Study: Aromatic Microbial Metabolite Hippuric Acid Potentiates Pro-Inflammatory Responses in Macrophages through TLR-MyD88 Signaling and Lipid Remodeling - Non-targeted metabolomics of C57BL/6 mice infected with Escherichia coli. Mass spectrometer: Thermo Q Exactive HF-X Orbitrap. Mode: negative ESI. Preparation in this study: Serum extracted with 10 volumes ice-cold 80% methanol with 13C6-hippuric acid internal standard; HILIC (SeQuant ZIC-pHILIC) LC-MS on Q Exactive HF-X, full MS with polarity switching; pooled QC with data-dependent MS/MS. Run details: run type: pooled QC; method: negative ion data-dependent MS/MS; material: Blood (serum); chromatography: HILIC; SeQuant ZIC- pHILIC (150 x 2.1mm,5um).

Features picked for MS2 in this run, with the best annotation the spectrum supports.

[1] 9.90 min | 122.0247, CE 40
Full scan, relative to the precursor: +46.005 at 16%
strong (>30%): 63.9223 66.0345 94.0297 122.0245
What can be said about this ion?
Ion C6H4NO2-, likely [M-H]- of C6H5NO2; structure open. Confidence 0.92.
Peak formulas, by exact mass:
66.0345: C4H4N- loss of C2O2
94.0297: C5H4NO- loss of CO
122.0245: C6H4NO2- (precursor)

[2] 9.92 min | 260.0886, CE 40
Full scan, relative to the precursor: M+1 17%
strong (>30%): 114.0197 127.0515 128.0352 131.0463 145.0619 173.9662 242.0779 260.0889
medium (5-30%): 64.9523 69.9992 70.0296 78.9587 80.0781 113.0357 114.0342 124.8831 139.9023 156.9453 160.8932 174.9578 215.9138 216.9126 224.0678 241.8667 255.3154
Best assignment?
Ion C9H14N3O6-, likely [M-H]- of C9H15N3O6; structure open. Likely class: Carboxylic acids and derivatives. Confidence 0.93.
Structure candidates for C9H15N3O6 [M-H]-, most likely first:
gamma-Glutamylasparagine, NC(=O)CC(NC(=O)CCC(N)C(=O)O)C(=O)O 0.48
Aspartyl-Gamma-glutamate, NC(CCC(=O)NC(=O)C(N)CC(=O)O)C(=O)O 0.09
NC(CCC(=O)NC(=O)CC(N)C(=O)O)C(=O)O (in silico) 0.03
something else 0.40
Peak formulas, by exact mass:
70.0296: C3H4NO- loss of C6H10N2O5
113.0357: C4H5N2O2- loss of C5H9NO4
114.0197: C4H4NO3- loss of C5H10N2O3
127.0515: C5H7N2O2- loss of C4H7NO4
128.0352: C5H6NO3- loss of C4H8N2O3
131.0463: C4H7N2O3- loss of C5H7NO3
145.0619: C5H9N2O3- loss of C4H5NO3
224.0678: C9H10N3O4- loss of 2 H2O
242.0779: C9H12N3O5- loss of H2O
260.0889: C9H14N3O6- (precursor)

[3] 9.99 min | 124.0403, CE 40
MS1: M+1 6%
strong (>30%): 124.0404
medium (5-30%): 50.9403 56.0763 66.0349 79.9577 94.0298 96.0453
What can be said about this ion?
Ion C6H6NO2-, likely [M-H]- of C6H7NO2; structure open. Confidence 0.95.
Structure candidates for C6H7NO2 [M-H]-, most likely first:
5-(hydroxymethyl)-1H-pyrrole-2-carbaldehyde, O=Cc1ccc(CO)[nH]1 0.26
4-(hydroxymethyl)-1H-pyrrole-2-carbaldehyde, O=Cc1cc(CO)c[nH]1 0.21
3-(hydroxymethyl)-1H-pyrrole-2-carbaldehyde, O=Cc1[nH]ccc1CO 0.05
something else 0.48
Peak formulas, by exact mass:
66.0349: C4H4N- loss of C2H2O2
94.0298: C5H4NO- loss of CH2O
96.0453: C5H6NO- loss of CO
124.0404: C6H6NO2- (precursor)
